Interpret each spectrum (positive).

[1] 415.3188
[255.210, 100] (C19H27+)
[254.204, 98]
[397.307, 57] (C27H41O2+)
[213.161, 55] (C16H21+)
[159.119, 44]
[161.135, 40]
[147.118, 40] (C11H15+)
[256.216, 37]
[119.090, 37]
[187.153, 33]
[145.105, 31]
[253.197, 28] (C19H25+)
[157.103, 27]
[107.090, 26]
ID: Ion formula C27H43O3+; adduct and structure open. Elutes at 5.5 min.

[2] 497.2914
[399.325, 100] (C27H43O2+)
[417.333, 65] (C27H45O3+)
[159.121, 49] (C9H19S+)
[145.105, 44] (C8H17S+)
[400.328, 37]
[147.122, 37]
[291.229, 37] (C19H31O2+)
[255.209, 29] (C19H27+)
[133.103, 28] (C7H17S+)
[227.177, 28] (C17H23+)
[213.168, 27] (C13H25S+)
[231.178, 26] (C13H27OS+)
[199.154, 23]
[187.145, 23]
ID: Ion formula C27H45O6S+; adduct and structure open. Class: Steroids and steroid derivatives. Elutes at 6.6 min.

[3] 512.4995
[256.263, 100] (C16H34NO+)
[283.262, 66] (C18H35O2+)
[512.502, 27] (precursor)
[284.267, 18]
[257.266, 18]
[274.272, 10] (C16H36NO2+)
[184.076, 4]
ID: Ion formula C32H66NO3+; adduct and structure open. Class: Fatty Acyls. Elutes at 7.6 min.

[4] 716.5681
[264.269, 100] (C18H34N+)
[184.075, 35] (C12H10NO+)
[265.271, 23]
[252.270, 22] (C17H34N+)
[518.494, 17]
[282.280, 12] (C18H36NO+)
[536.506, 9] (C34H66NO3+)
[519.494, 8]
[506.494, 6] (C33H64NO2+)
[520.507, 5] (C34H66NO2+)
[272.261, 5]
[253.274, 4]
[537.499, 4]
ID: Tentative: HexCer 34:1;O3 (C40H77NO9, [M+H]+). Belongs to hexosylceramide. Elutes at 8.5 min.

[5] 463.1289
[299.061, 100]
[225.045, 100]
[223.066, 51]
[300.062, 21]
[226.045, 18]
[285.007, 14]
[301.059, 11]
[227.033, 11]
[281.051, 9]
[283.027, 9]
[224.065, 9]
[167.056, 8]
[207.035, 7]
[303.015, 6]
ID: Ion formula C23H22F3N2O3S+; adduct and structure open. Elutes at 7.1 min.

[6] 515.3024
[399.325, 100] (C24H47O2S+)
[400.329, 30]
[417.335, 22] (C27H45O3+)
[213.166, 19] (C13H25S+)
[159.122, 18]
[161.137, 18] (C9H21S+)
[145.106, 17] (C8H17S+)
[147.120, 12] (C8H19S+)
[201.164, 12] (C15H21+)
[199.153, 11]
[381.317, 11] (C24H45OS+)
[227.182, 10] (C14H27S+)
[173.136, 9] (C10H21S+)
[464.277, 9]
ID: Ion formula C27H47O7S+; adduct and structure open. Class: Steroids and steroid derivatives. Elutes at 4.1 min.

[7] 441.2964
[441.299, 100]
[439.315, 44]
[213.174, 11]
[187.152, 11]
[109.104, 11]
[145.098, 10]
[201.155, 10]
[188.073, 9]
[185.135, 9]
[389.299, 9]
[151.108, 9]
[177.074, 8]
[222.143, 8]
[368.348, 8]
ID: Unknown. Elutes at 6.8 min.

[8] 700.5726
[264.268, 100] (C18H34N+)
[184.075, 43]
[226.955, 25]
[265.273, 19]
[282.279, 16] (C18H36NO+)
[252.271, 14]
[520.515, 11]
[264.180, 6] (C12H26NO5+)
[253.258, 5]
[200.959, 5]
[502.502, 4] (C34H64NO+)
[223.067, 4]
[266.263, 4]
[490.493, 4]
ID: [M+H]+ of HexCer 18:1;O2/16:0, C40H77NO8 (rule-based lipid annotation). Elutes at 8.6 min.

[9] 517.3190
[463.285, 100] (C27H43O4S+)
[481.296, 67] (C27H45O5S+)
[464.288, 33]
[383.329, 28]
[401.339, 26]
[365.319, 24]
[482.301, 24]
[355.192, 16] (C19H31O4S+)
[147.121, 13] (C8H19S+)
[213.167, 10] (C13H25S+)
[465.288, 10]
[402.345, 10]
[369.207, 10] (C20H33O4S+)
[159.120, 8] (C9H19S+)
ID: C27H49O7S+; most likely C27H48O7S as [M+H]+. No structure assigned. Class: Steroids and steroid derivatives. Elutes at 5.2 min.
Structure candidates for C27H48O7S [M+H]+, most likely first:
  CC(CCCC(C)C1CCC2C3C(O)CC4CC(O)CCC4(C)C3CC(O)C12C)COS(=O)(=O)O (in silico), p=0.11
  not listed, p=0.89

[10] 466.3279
[294.316, 100] (C20H40N+)
[295.320, 17]
[312.322, 16]
[184.007, 12]
[155.015, 5]
[161.133, 5] (C12H17+)
[464.302, 4]
[448.310, 4]
[463.306, 4]
[314.331, 4]
[296.321, 4]
[313.333, 4]
[98.989, 4]
[392.290, 4]
ID: C23H49NO6P+; most likely C23H48NO6P as [M+H]+. No structure assigned. Class: Glycerophospholipids. Elutes at 6.5 min.
Structure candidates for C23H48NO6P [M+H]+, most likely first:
  CCCCCCCCC=CCCCCCCCCNCCOP(=O)(O)OCC(O)CO (in silico), p=0.09
  not listed, p=0.91

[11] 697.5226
[514.457, 100]
[184.075, 84] (C12H10NO+)
[638.451, 42] (C34H66NNaO6P+)
[146.985, 40] (C4H4O4P+)
[515.457, 34]
[697.526, 19] (precursor)
[639.448, 17] (C33H65N2NaO6P+)
[640.453, 11]
[516.466, 8]
[514.325, 7] (C25H50NNaO6P+)
[117.074, 5]
[164.925, 5]
[226.956, 5]
[492.471, 5]
ID: C37H75N2NaO6P+; most likely C37H75N2O6P as [M+Na]+. No structure assigned. Elutes at 7.9 min.

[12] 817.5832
[355.262, 100] (C24H35O2+)
[373.272, 54] (C24H37O3+)
[356.265, 27]
[374.276, 14]
[337.252, 5] (C24H33O+)
[357.270, 4]
ID: Ion formula C48H81O10+; adduct and structure open. Class: Steroids and steroid derivatives. Elutes at 5.0 min.
Structure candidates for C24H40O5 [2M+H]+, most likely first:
  cholic acid, CC(CCC(=O)O)C1CCC2C3C(O)CC4CC(O)CCC4(C)C3CC(O)C12C, p=0.30
  not listed, p=0.70

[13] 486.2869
[283.241, 100] (C21H31+)
[450.265, 98] (C25H40NO4S+)
[325.252, 94]
[201.165, 88]
[307.242, 57]
[126.027, 53]
[175.150, 39] (C10H23S+)
[161.136, 35] (C9H21S+)
[326.255, 30]
[215.180, 29] (C16H23+)
[451.268, 28]
[284.244, 27]
[189.166, 27] (C11H25S+)
[274.113, 23] (C12H20NO4S+)
ID: [M+H]+ of C25H43NO6S; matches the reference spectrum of CC(CC(=O)NCCS(=O)(=O)O)C1CCC2C3C(O)CC4CC(O)CCC4(C)C3CCC12C. Elutes at 3.9 min.

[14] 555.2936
[475.338, 100] (C27H48NaO5+)
[476.341, 33]
[504.312, 23]
[250.113, 19]
[379.297, 10]
[255.213, 10] (C16H31S+)
[213.162, 8]
[126.025, 7]
[399.324, 6] (C25H44NaO2+)
[253.197, 6]
[241.195, 6] (C18H25+)
[417.335, 5] (C25H46NaO3+)
[457.333, 4] (C27H46NaO4+)
[145.106, 4]
ID: C27H48NaO8S+; most likely C27H48O8S as [M+Na]+. No structure assigned. Class: Steroids and steroid derivatives. Elutes at 4.3 min.

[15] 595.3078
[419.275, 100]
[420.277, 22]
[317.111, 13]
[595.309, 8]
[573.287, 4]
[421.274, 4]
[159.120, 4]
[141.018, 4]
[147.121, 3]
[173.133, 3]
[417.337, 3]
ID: No annotation. Elutes at 5.8 min.

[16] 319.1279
[241.099, 100] (C14H13N2O2+)
[256.099, 39] (C15H14NO3+)
[226.075, 36]
[255.114, 23] (C15H15N2O2+)
[213.104, 22]
[283.109, 22] (C16H15N2O3+)
[240.090, 18]
[242.101, 15]
[229.099, 14] (C13H13N2O2+)
[227.120, 9]
[212.098, 9]
[227.080, 8]
[257.100, 8]
[198.081, 7]
ID: C16H19N2O5+; most likely C16H18N2O5 as [M+H]+. No structure assigned. Elutes at 3.3 min.
Structure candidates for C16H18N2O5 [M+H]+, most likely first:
  C=CC1=C(C)C(O)(C=C2NC(=O)C(CCC(=O)O)=C2C)NC1=O, p=0.10
  C=CC1=C(C)C(=O)NC1(O)C=C1NC(=O)C(CCC(=O)O)=C1C, p=0.08
  C=CC1=C(C)C(=O)NC1=CC1(O)NC(=O)C(CCC(=O)O)=C1C, p=0.05
  not listed, p=0.77

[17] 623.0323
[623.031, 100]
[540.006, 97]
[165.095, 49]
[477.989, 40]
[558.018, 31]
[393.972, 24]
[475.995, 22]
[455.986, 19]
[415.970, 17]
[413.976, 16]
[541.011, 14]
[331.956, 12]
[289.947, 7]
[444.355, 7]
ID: No confident match or formula. Elutes at 5.7 min.

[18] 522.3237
[504.312, 100] (C29H46NO4S+)
[379.300, 93]
[213.166, 86] (C13H25S+)
[253.200, 77] (C16H29S+)
[159.120, 74] (C9H19S+)
[250.107, 68] (C13H16NO4+)
[255.207, 64]
[145.106, 60] (C8H17S+)
[199.153, 57] (C12H23S+)
[126.027, 48]
[185.135, 44] (C11H21S+)
[201.165, 43]
[505.313, 39]
[173.136, 37] (C10H21S+)
ID: Level 3: related to the [M+H-2H2O]+ ion of (((3a,7a,14a)-3,7,14-trihydroxy-24-oxocholan-24-yl)amino)ethanesulfonic acid, CC(CCC(=O)NCCS(=O)(=O)O)C1CCC2(O)C3C(O)CC4CC(O)CCC4(C)C3CCC12C, with +C3H6 (+42.0470 Da). Ion formula C29H48NO5S+. Treat the relationship as a lead only. Elutes at 4.8 min.

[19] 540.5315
[256.264, 100] (C16H34NO+)
[311.293, 65] (C20H39O2+)
[540.539, 45] (precursor)
[284.294, 41] (C18H38NO+)
[283.264, 37] (C18H35O2+)
[200.956, 20]
[312.297, 19]
[285.300, 15]
[459.347, 12]
[257.265, 10]
[311.231, 8]
[135.009, 5]
[274.280, 5]
[110.083, 5]
ID: Ion formula C34H70NO3+; adduct and structure open. Elutes at 7.9 min.

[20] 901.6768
[397.308, 100] (C27H41O2+)
[415.318, 54] (C27H43O3+)
[398.313, 30]
[416.322, 16]
[285.258, 15] (C21H33+)
[255.210, 12] (C19H27+)
[433.327, 12] (C27H45O4+)
[273.220, 10] (C19H29O+)
[414.302, 7]
[379.301, 7]
[399.318, 7]
[257.228, 5] (C19H29+)
[213.165, 5] (C16H21+)
[113.065, 5]
ID: Ion formula C54H93O10+; adduct and structure open. Class: Steroids and steroid derivatives. Elutes at 5.6 min.
Structure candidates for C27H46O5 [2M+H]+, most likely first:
  trihydroxycholestanoic acid, CC(CCCC(C)C1CCC2C3C(O)CC4CC(O)CCC4(C)C3CC(O)C12C)C(=O)O, p=0.30
  CCC1C(O)C2C(CC(O)C3(C)C(C(C)CC(C)C(=O)O)CCC23)C2(C)CCC(O)CC12, p=0.06
  CC(CCCC(C)C1CC(O)C2C3C(O)CC4CC(O)CCC4(C)C3CCC12C)C(=O)O, p=0.04
  not listed, p=0.60

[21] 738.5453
[738.547, 100] (precursor)
[558.489, 4] (C36H64NO3+)
[184.072, 2] (C5H15NO4P+)
[682.476, 2] (C38H69NO7P+)
[576.492, 1]
[484.322, 1]
[736.515, 1]
[200.957, 1]
[552.481, 1]
[559.452, 1]
[146.989, 1]
[559.497, 1]
[683.480, 1]
[735.493, 1]
ID: Level 3: PC O-34:5 | C42H76NO7P | [M+H]+. Elutes at 8.4 min.

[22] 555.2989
[475.338, 100] (C27H48NaO5+)
[476.343, 24]
[553.259, 17]
[457.330, 12] (C27H46NaO4+)
[477.349, 10]
[475.211, 6]
[301.142, 6]
[302.185, 5]
[472.183, 4]
[142.942, 4] (C2NaO4S+)
[440.308, 4]
[458.335, 4]
[212.072, 4]
[240.177, 4]
ID: C27H48NaO8S+; most likely C27H48O8S as [M+Na]+. No structure assigned. Class: Steroids and steroid derivatives. Elutes at 7.4 min.

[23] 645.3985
[469.363, 100] (C29H50NaO3+)
[470.367, 27]
[645.398, 16] (precursor)
[199.022, 15]
[471.364, 7]
[301.146, 4] (C18H21O4+)
[627.389, 4] (C35H56NaO8+)
ID: C35H58NaO9+; most likely C35H58O9 as [M+Na]+. No structure assigned. Elutes at 6.7 min.

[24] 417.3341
[399.325, 100] (C27H43O2+)
[145.105, 47]
[159.119, 47]
[213.166, 43]
[147.119, 38]
[199.150, 35]
[305.248, 32] (C20H33O2+)
[291.232, 31] (C19H31O2+)
[255.211, 30] (C19H27+)
[400.328, 29]
[107.092, 27]
[227.181, 25] (C17H23+)
[417.332, 24] (precursor)
[173.136, 23]
ID: The ion is best explained as C27H45O3+. Elutes at 4.0 min.

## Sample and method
Source given for the study: animalia
Mass spectrometer: maXis
Preparation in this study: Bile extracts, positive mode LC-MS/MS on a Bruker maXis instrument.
Material: bile
Method: positive mode LC-MS/MS, maXis
Dataset: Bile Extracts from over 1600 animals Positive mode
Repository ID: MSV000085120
